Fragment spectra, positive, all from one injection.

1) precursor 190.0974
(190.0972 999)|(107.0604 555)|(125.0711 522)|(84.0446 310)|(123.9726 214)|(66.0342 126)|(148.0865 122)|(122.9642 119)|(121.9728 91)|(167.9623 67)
Ion C10H12N3O+, likely [M+H]+ of C10H11N3O; structure open. (p = 0.92). RT 6.8 min.
Peaks: 190.0972 = precursor; 148.0865 = C8H10N3+; 125.0711 = C6H9N2O+; 107.0604 = C6H7N2+; 84.0446 = C4H6NO+; 66.0342 = C4H4N+
Candidates for C10H11N3O [M+H]+, with the chance of each: Cc1cc(C)n2c(=O)cc(C)nc2n1 (in silico) 0.20; something else 0.80

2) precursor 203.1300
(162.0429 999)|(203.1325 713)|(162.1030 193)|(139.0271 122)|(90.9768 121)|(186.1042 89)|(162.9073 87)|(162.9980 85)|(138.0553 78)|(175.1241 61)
Unknown. RT 7.5 min.

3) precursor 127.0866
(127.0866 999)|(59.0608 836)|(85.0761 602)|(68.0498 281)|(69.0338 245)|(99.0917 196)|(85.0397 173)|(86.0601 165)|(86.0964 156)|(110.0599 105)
Ion C6H11N2O+, likely [M+H]+ of C6H10N2O; structure open. (p = 0.91). RT 8.0 min.
Peaks: 127.0866 = precursor; 110.0599 = C6H8NO+; 99.0917 = C5H11N2+; 86.0601 = C4H8NO+; 85.0761 = C4H9N2+; 85.0397 = C3H5N2O+; 69.0338 = C4H5O+; 68.0498 = C4H6N+; 59.0608 = C2H7N2+
Candidates for C6H10N2O [M+H]+, with the chance of each: 2,4-dimethyl-4,5-dihydro-1H-pyrimidin-6-one, CC1=NC(C)CC(=O)N1 0.45; 2-methyl-1,4,5,6-tetrahydro-1,3-diazepin-7-one, CC1=NCCCC(=O)N1 0.06; something else 0.49

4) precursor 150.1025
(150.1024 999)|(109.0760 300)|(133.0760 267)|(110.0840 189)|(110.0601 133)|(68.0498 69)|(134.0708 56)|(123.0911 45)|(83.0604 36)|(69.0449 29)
Composition C8H12N3+; not identified further. (p = 1.00). RT 8.1 min.
Peaks: 150.1024 = precursor; 134.0708 = C7H8N3+; 133.0760 = C8H9N2+; 123.0911 = C7H11N2+; 109.0760 = C6H9N2+; 83.0604 = C4H7N2+; 69.0449 = C3H5N2+; 68.0498 = C4H6N+

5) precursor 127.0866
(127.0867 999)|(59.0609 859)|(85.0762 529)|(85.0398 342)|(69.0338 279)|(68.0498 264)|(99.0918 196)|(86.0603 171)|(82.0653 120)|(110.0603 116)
Composition C6H11N2O+; not identified further. (p = 1.00). RT 7.3 min.
Peaks: 127.0867 = precursor; 110.0603 = C6H8NO+; 99.0918 = C5H11N2+; 86.0603 = C4H8NO+; 85.0762 = C4H9N2+; 85.0398 = C3H5N2O+; 82.0653 = C5H8N+; 69.0338 = C4H5O+; 68.0498 = C4H6N+; 59.0609 = C2H7N2+

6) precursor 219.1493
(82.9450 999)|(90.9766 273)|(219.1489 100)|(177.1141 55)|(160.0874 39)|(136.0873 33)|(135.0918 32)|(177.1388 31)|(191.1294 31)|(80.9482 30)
Not annotated. RT 8.2 min.

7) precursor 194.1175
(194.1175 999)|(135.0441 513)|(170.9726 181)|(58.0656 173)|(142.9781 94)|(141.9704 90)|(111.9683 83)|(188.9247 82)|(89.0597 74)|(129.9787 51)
Composition C11H16NO2+; not identified further. (p = 0.99). RT 8.4 min.
Peaks: 194.1175 = precursor; 135.0441 = C8H7O2+; 58.0656 = C3H8N+
Candidates, with the chance of each: 4-[2-(methylamino)propyl]benzoic acid, CNC(C)Cc1ccc(C(=O)O)cc1 as [M+H]+ 0.06; 3,4-Methylenedioxy-N-methylamphetamine (MDMA), CNC(C)Cc1ccc2c(c1)OCO2 as [M+H]+ 0.06; (4-carboxyphenyl)methyl-trimethylazanium, C[N+](C)(C)Cc1ccc(C(=O)O)cc1 as [M]+ 0.05; something else 0.83

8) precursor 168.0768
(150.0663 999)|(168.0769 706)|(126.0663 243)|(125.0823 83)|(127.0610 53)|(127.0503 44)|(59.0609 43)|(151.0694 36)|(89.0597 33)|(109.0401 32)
Ion C7H10N3O2+, likely [M+H]+ of C7H9N3O2; structure open. (p = 0.97). RT 6.6 min.
Peaks: 168.0769 = precursor; 150.0663 = C7H8N3O+; 127.0503 = C5H7N2O2+; 126.0663 = C5H8N3O+; 59.0609 = C2H7N2+
Candidates for C7H9N3O2 [M+H]+, with the chance of each: N-(6-methoxypyrimidin-4-yl)acetamide, COc1cc(NC(C)=O)ncn1 0.06; CC(=O)c1c(N)nc(C)[nH]c1=O (in silico) 0.04; N-(2-methyl-6-oxo-1H-pyrimidin-4-yl)acetamide, CC(=O)Nc1cc(=O)[nH]c(C)n1 (in silico) 0.03; something else 0.87

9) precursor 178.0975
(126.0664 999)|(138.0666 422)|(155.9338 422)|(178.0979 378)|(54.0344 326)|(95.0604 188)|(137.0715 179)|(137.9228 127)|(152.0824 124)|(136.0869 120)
Composition C9H12N3O+; not identified further. (p = 0.92). RT 6.7 min.
Peaks: 178.0979 = precursor; 152.0824 = C7H10N3O+; 138.0666 = C6H8N3O+; 137.0715 = C7H9N2O+; 136.0869 = C7H10N3+; 126.0664 = C5H8N3O+; 95.0604 = C5H7N2+; 54.0344 = C3H4N+

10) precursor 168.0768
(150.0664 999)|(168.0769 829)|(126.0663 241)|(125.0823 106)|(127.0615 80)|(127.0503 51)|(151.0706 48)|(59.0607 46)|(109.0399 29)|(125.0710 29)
Ion C7H10N3O2+, likely [M+H]+ of C7H9N3O2; structure open. (p = 0.97). RT 7.0 min.
Peaks: 168.0769 = precursor; 150.0664 = C7H8N3O+; 127.0503 = C5H7N2O2+; 126.0663 = C5H8N3O+; 59.0607 = C2H7N2+
Candidates for C7H9N3O2 [M+H]+, with the chance of each: N-(6-methoxypyrimidin-4-yl)acetamide, COc1cc(NC(C)=O)ncn1 0.06; CC(=O)c1c(N)nc(C)[nH]c1=O (in silico) 0.04; N-(2-methyl-6-oxo-1H-pyrimidin-4-yl)acetamide, CC(=O)Nc1cc(=O)[nH]c(C)n1 (in silico) 0.03; something else 0.87

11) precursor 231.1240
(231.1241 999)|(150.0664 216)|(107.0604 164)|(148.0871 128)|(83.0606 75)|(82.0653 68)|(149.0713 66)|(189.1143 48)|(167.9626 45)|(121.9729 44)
Ion C12H15N4O+, likely [M+H]+ of C12H14N4O; structure open. (p = 0.95). RT 6.7 min.
Peaks: 231.1241 = precursor; 189.1143 = C10H13N4+; 150.0664 = C7H8N3O+; 149.0713 = C8H9N2O+; 148.0871 = C8H10N3+; 107.0604 = C6H7N2+; 83.0606 = C4H7N2+; 82.0653 = C5H8N+
Candidates for C12H14N4O [M+H]+, with the chance of each: Cc1cc(-n2c(C)nc(C)cc2=O)nc(C)n1 (in silico) 0.06; Cc1cc(N2N=C(C3CC3)CC2=O)nc(C)n1 0.04; something else 0.90

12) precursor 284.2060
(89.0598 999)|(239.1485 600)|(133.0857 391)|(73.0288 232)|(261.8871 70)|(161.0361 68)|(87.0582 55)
Ion C12H30NO6+, likely [M+NH4]+ of C12H26O6; structure open. Likely class: Organooxygen compounds. (p = 0.90). RT 9.1 min.
Peaks: 239.1485 = C10H23O6+; 133.0857 = C6H13O3+; 89.0598 = C4H9O2+; 73.0288 = C3H5O2+
Candidates for C12H26O6 [M+NH4]+, with the chance of each: 3,6,9,12,15-Pentaoxaheptadecan-1-ol, CCOCCOCCOCCOCCOCCO 0.33; something else 0.67

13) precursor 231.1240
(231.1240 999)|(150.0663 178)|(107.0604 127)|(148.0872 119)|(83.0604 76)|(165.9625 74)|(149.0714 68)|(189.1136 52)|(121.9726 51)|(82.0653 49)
Ion C12H15N4O+, likely [M+H]+ of C12H14N4O; structure open. (p = 0.95). RT 6.9 min.
Peaks: 231.1240 = precursor; 189.1136 = C10H13N4+; 150.0663 = C7H8N3O+; 149.0714 = C8H9N2O+; 148.0872 = C8H10N3+; 107.0604 = C6H7N2+; 83.0604 = C4H7N2+; 82.0653 = C5H8N+
Candidates for C12H14N4O [M+H]+, with the chance of each: Cc1cc(-n2c(C)nc(C)cc2=O)nc(C)n1 (in silico) 0.06; Cc1cc(N2N=C(C3CC3)CC2=O)nc(C)n1 0.04; something else 0.90

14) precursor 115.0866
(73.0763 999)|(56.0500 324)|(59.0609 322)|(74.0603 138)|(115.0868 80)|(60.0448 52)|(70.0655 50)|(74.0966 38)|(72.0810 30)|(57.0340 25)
Ion C5H11N2O+, likely [M+H]+ of C5H10N2O; structure open. (p = 0.90). RT 7.4 min.
Peaks: 115.0868 = precursor; 74.0603 = C3H8NO+; 73.0763 = C3H9N2+; 70.0655 = C4H8N+; 60.0448 = C2H6NO+; 59.0609 = C2H7N2+; 56.0500 = C3H6N+
Candidates for C5H10N2O [M+H]+, with the chance of each: N-(1-aminopropylidene)acetamide, CCC(N)=NC(C)=O 0.11; N-ethanimidoyl-N-methylacetamide, CC(=N)N(C)C(C)=O 0.05; something else 0.84

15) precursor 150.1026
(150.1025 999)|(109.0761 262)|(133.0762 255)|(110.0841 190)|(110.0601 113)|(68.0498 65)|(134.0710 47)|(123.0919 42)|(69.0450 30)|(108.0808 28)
Composition C8H12N3+; not identified further. (p = 1.00). RT 7.9 min.
Peaks: 150.1025 = precursor; 134.0710 = C7H8N3+; 133.0762 = C8H9N2+; 123.0919 = C7H11N2+; 109.0761 = C6H9N2+; 108.0808 = C7H10N+; 69.0450 = C3H5N2+; 68.0498 = C4H6N+

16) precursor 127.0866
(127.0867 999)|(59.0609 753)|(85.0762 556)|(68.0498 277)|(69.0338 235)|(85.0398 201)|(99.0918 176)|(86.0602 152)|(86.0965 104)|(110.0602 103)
Ion C6H11N2O+, likely [M+H]+ of C6H10N2O; structure open. (p = 0.91). RT 7.7 min.
Peaks: 127.0867 = precursor; 110.0602 = C6H8NO+; 99.0918 = C5H11N2+; 86.0602 = C4H8NO+; 85.0762 = C4H9N2+; 85.0398 = C3H5N2O+; 69.0338 = C4H5O+; 68.0498 = C4H6N+; 59.0609 = C2H7N2+
Candidates for C6H10N2O [M+H]+, with the chance of each: 2,4-dimethyl-4,5-dihydro-1H-pyrimidin-6-one, CC1=NC(C)CC(=O)N1 0.45; 2-methyl-1,4,5,6-tetrahydro-1,3-diazepin-7-one, CC1=NCCCC(=O)N1 0.06; something else 0.49

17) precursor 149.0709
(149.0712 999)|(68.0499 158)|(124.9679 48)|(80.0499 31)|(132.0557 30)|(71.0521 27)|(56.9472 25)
Composition C8H9N2O+; not identified further. (p = 0.97). RT 6.7 min.
Peaks: 149.0712 = precursor; 80.0499 = C5H6N+; 68.0499 = C4H6N+

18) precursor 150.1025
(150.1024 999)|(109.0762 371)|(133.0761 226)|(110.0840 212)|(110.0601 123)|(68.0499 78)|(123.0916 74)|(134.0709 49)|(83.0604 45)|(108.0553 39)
Composition C8H12N3+; not identified further. (p = 1.00). RT 7.2 min.
Peaks: 150.1024 = precursor; 134.0709 = C7H8N3+; 133.0761 = C8H9N2+; 123.0916 = C7H11N2+; 109.0762 = C6H9N2+; 108.0553 = C5H6N3+; 83.0604 = C4H7N2+; 68.0499 = C4H6N+

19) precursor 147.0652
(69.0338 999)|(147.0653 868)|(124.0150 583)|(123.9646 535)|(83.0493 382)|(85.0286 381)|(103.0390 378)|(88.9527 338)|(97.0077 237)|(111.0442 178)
Composition C6H11O4+; not identified further. (p = 1.00). RT 9.2 min.
Peaks: 147.0653 = precursor; 111.0442 = C6H7O2+; 103.0390 = C4H7O3+; 85.0286 = C4H5O2+; 83.0493 = C5H7O+; 69.0338 = C4H5O+
Candidates, with the chance of each: Isosorbide, OC1COC2C(O)COC12 as [M+H]+ 0.21; 1,5-anhydro-glucitol, OCC1OCC(O)C(O)C1O as [M+H-H2O]+ 0.08; Arabino-2-deoxyhexose, OCC1OC(O)CC(O)C1O as [M+H-H2O]+ 0.07; 2-[(1R)-1,2-dihydroxyethyl]oxolane-3,4-diol, OCC(O)C1OCC(O)C1O as [M+H-H2O]+ 0.05; 5-[(1R)-1,2-dihydroxyethyl]oxolane-2,4-diol, OCC(O)C1OC(O)CC1O as [M+H-H2O]+ 0.03; something else 0.56

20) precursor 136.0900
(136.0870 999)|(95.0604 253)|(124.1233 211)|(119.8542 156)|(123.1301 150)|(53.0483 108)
Unknown. RT 6.9 min.

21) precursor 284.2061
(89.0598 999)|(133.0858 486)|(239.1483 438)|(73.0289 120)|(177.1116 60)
Ion C12H30NO6+, likely [M+NH4]+ of C12H26O6; structure open. (p = 0.92). RT 9.4 min.
Peaks: 239.1483 = C10H23O6+; 133.0858 = C6H13O3+; 89.0598 = C4H9O2+; 73.0289 = C3H5O2+
Candidates for C12H26O6 [M+NH4]+, with the chance of each: 3,6,9,12,15-Pentaoxaheptadecan-1-ol, CCOCCOCCOCCOCCOCCO 0.33; something else 0.67

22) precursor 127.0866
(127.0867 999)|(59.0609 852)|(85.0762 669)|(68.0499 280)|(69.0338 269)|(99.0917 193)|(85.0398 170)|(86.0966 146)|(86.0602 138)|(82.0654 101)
Ion C6H11N2O+, likely [M+H]+ of C6H10N2O; structure open. (p = 0.92). RT 7.9 min.
Peaks: 127.0867 = precursor; 99.0917 = C5H11N2+; 86.0602 = C4H8NO+; 85.0762 = C4H9N2+; 85.0398 = C3H5N2O+; 82.0654 = C5H8N+; 69.0338 = C4H5O+; 68.0499 = C4H6N+; 59.0609 = C2H7N2+
Candidates for C6H10N2O [M+H]+, with the chance of each: 2,4-dimethyl-4,5-dihydro-1H-pyrimidin-6-one, CC1=NC(C)CC(=O)N1 0.45; 2-methyl-1,4,5,6-tetrahydro-1,3-diazepin-7-one, CC1=NCCCC(=O)N1 0.06; something else 0.49

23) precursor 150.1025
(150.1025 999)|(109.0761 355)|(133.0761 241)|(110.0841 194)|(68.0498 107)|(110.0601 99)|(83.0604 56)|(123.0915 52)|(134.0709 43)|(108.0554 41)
Composition C8H12N3+; not identified further. (p = 1.00). RT 7.4 min.
Peaks: 150.1025 = precursor; 134.0709 = C7H8N3+; 133.0761 = C8H9N2+; 123.0915 = C7H11N2+; 109.0761 = C6H9N2+; 108.0554 = C5H6N3+; 83.0604 = C4H7N2+; 68.0498 = C4H6N+

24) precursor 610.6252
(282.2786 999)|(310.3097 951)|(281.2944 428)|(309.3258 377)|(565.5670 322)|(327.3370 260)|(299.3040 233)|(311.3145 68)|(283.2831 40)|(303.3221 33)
Composition C38H80N3O2+; not identified further. This ion alone may not settle the call. (p = 0.90). RT 6.6 min.
Peaks: 565.5670 = C36H73N2O2+; 327.3370 = C20H43N2O+; 310.3097 = C20H40NO+; 309.3258 = C20H41N2+; 299.3040 = C18H39N2O+; 282.2786 = C18H36NO+; 281.2944 = C18H37N2+

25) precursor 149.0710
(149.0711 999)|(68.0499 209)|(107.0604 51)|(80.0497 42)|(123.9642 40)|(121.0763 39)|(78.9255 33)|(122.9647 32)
Composition C8H9N2O+; not identified further. (p = 1.00). RT 6.9 min.
Peaks: 149.0711 = precursor; 121.0763 = C7H9N2+; 107.0604 = C6H7N2+; 80.0497 = C5H6N+; 68.0499 = C4H6N+

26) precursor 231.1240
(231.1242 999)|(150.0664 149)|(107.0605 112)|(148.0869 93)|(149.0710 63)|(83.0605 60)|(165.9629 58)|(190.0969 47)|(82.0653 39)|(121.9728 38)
Composition C12H15N4O+; not identified further. (p = 0.97). RT 7.1 min.
Peaks: 231.1242 = precursor; 190.0969 = C10H12N3O+; 150.0664 = C7H8N3O+; 149.0710 = C8H9N2O+; 148.0869 = C8H10N3+; 107.0605 = C6H7N2+; 83.0605 = C4H7N2+; 82.0653 = C5H8N+

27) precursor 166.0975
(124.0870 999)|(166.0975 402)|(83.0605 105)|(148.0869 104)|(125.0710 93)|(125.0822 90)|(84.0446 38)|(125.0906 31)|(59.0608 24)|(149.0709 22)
Ion C8H12N3O+, likely [M+H]+ of C8H11N3O; structure open. (p = 0.89). RT 7.8 min.
Peaks: 166.0975 = precursor; 148.0869 = C8H10N3+; 125.0710 = C6H9N2O+; 124.0870 = C6H10N3+; 83.0605 = C4H7N2+
Candidates for C8H11N3O [M+H]+, with the chance of each: N-(2,5-dimethylpyrimidin-4-yl)acetamide, CC(=O)Nc1nc(C)ncc1C (in silico) 0.09; CC(=O)Nc1cnc(C)nc1C (in silico) 0.04; CC(=O)Nc1nc(C)cnc1C (in silico) 0.04; something else 0.83

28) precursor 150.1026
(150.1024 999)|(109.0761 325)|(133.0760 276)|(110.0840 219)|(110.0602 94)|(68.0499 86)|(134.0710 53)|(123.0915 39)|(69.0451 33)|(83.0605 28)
Composition C8H12N3+; not identified further. (p = 1.00). RT 7.7 min.
Peaks: 150.1024 = precursor; 134.0710 = C7H8N3+; 133.0760 = C8H9N2+; 123.0915 = C7H11N2+; 109.0761 = C6H9N2+; 83.0605 = C4H7N2+; 69.0451 = C3H5N2+; 68.0499 = C4H6N+

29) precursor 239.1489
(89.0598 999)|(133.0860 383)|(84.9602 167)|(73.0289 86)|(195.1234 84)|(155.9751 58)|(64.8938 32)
Composition C10H23O6+; not identified further. Likely class: Organooxygen compounds. May be an in-source fragment. (p = 1.00). RT 9.1 min.
Peaks: 195.1234 = C8H19O5+; 133.0860 = C6H13O3+; 89.0598 = C4H9O2+; 73.0289 = C3H5O2+

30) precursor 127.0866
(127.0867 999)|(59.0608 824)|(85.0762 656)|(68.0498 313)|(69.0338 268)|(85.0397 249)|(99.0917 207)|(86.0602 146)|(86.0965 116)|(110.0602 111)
Ion C6H11N2O+, likely [M+H]+ of C6H10N2O; structure open. (p = 0.92). RT 7.5 min.
Peaks: 127.0867 = precursor; 110.0602 = C6H8NO+; 99.0917 = C5H11N2+; 86.0602 = C4H8NO+; 85.0762 = C4H9N2+; 85.0397 = C3H5N2O+; 69.0338 = C4H5O+; 68.0498 = C4H6N+; 59.0608 = C2H7N2+
Candidates for C6H10N2O [M+H]+, with the chance of each: 2,4-dimethyl-4,5-dihydro-1H-pyrimidin-6-one, CC1=NC(C)CC(=O)N1 0.45; 2-methyl-1,4,5,6-tetrahydro-1,3-diazepin-7-one, CC1=NCCCC(=O)N1 0.06; something else 0.49

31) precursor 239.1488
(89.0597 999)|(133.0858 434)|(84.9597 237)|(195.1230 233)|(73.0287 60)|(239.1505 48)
Composition C10H23O6+; not identified further. Likely class: Organooxygen compounds. May be an in-source fragment. (p = 1.00). RT 9.5 min.
Peaks: 239.1505 = precursor; 195.1230 = C8H19O5+; 133.0858 = C6H13O3+; 89.0597 = C4H9O2+; 73.0287 = C3H5O2+

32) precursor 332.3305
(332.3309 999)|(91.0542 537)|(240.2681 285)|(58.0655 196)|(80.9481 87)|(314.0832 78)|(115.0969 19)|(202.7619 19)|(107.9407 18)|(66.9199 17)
Benzyl-dimethyl-tetradecylammonium, CCCCCCCCCCCCCC[N+](C)(C)Cc1ccccc1 or a close isomer (C23H42N, [M]+). Likely class: Benzene and substituted derivatives. (p = 0.94). RT 8.2 min.
Peaks: 332.3309 = precursor; 240.2681 = C16H34N+; 91.0542 = C7H7+; 58.0655 = C3H8N+
Candidates for C23H42N [M]+, with the chance of each: Benzyl-dimethyl-tetradecylammonium, CCCCCCCCCCCCCC[N+](C)(C)Cc1ccccc1 0.47; something else 0.53

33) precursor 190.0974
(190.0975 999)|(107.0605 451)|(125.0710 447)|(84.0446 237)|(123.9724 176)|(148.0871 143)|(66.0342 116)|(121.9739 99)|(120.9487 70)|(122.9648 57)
Ion C10H12N3O+, likely [M+H]+ of C10H11N3O; structure open. (p = 0.92). RT 7.0 min.
Peaks: 190.0975 = precursor; 148.0871 = C8H10N3+; 125.0710 = C6H9N2O+; 107.0605 = C6H7N2+; 84.0446 = C4H6NO+; 66.0342 = C4H4N+
Candidates for C10H11N3O [M+H]+, with the chance of each: Cc1cc(C)n2c(=O)cc(C)nc2n1 (in silico) 0.20; something else 0.80

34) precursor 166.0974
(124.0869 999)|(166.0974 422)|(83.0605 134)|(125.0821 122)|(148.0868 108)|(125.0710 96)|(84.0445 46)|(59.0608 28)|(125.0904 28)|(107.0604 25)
Ion C8H12N3O+, likely [M+H]+ of C8H11N3O; structure open. (p = 0.89). RT 8.1 min.
Peaks: 166.0974 = precursor; 148.0868 = C8H10N3+; 125.0710 = C6H9N2O+; 124.0869 = C6H10N3+; 84.0445 = C4H6NO+; 83.0605 = C4H7N2+
Candidates for C8H11N3O [M+H]+, with the chance of each: N-(2,5-dimethylpyrimidin-4-yl)acetamide, CC(=O)Nc1nc(C)ncc1C (in silico) 0.09; CC(=O)Nc1cnc(C)nc1C (in silico) 0.04; CC(=O)Nc1nc(C)cnc1C (in silico) 0.04; something else 0.83

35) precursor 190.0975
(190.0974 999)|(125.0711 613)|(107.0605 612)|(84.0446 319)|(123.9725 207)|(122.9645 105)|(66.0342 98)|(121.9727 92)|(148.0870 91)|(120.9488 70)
Ion C10H12N3O+, likely [M+H]+ of C10H11N3O; structure open. (p = 0.92). RT 6.6 min.
Peaks: 190.0974 = precursor; 148.0870 = C8H10N3+; 125.0711 = C6H9N2O+; 107.0605 = C6H7N2+; 84.0446 = C4H6NO+; 66.0342 = C4H4N+
Candidates for C10H11N3O [M+H]+, with the chance of each: Cc1cc(C)n2c(=O)cc(C)nc2n1 (in silico) 0.20; something else 0.80

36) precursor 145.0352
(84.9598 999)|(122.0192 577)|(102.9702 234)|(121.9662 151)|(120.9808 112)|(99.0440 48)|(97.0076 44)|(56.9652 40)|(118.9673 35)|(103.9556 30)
Unassigned. RT 9.1 min.

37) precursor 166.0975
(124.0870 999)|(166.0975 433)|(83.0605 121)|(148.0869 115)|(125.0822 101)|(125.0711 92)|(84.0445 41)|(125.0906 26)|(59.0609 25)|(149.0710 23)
Ion C8H12N3O+, likely [M+H]+ of C8H11N3O; structure open. (p = 0.89). RT 7.9 min.
Peaks: 166.0975 = precursor; 148.0869 = C8H10N3+; 125.0711 = C6H9N2O+; 124.0870 = C6H10N3+; 84.0445 = C4H6NO+; 83.0605 = C4H7N2+
Candidates for C8H11N3O [M+H]+, with the chance of each: N-(2,5-dimethylpyrimidin-4-yl)acetamide, CC(=O)Nc1nc(C)ncc1C (in silico) 0.09; CC(=O)Nc1cnc(C)nc1C (in silico) 0.04; CC(=O)Nc1nc(C)cnc1C (in silico) 0.04; something else 0.83

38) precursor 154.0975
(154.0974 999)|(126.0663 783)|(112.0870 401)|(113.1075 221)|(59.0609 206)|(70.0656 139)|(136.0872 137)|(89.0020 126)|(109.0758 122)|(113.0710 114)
Composition C7H12N3O+; not identified further. (p = 1.00). RT 7.5 min.
Peaks: 154.0974 = precursor; 136.0872 = C7H10N3+; 126.0663 = C5H8N3O+; 113.0710 = C5H9N2O+; 112.0870 = C5H10N3+; 109.0758 = C6H9N2+; 70.0656 = C4H8N+; 59.0609 = C2H7N2+

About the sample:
Mass spectrometer: Q Exactive
Sample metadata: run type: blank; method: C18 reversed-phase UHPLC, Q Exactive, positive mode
Study: EMP 500 Metabolomics
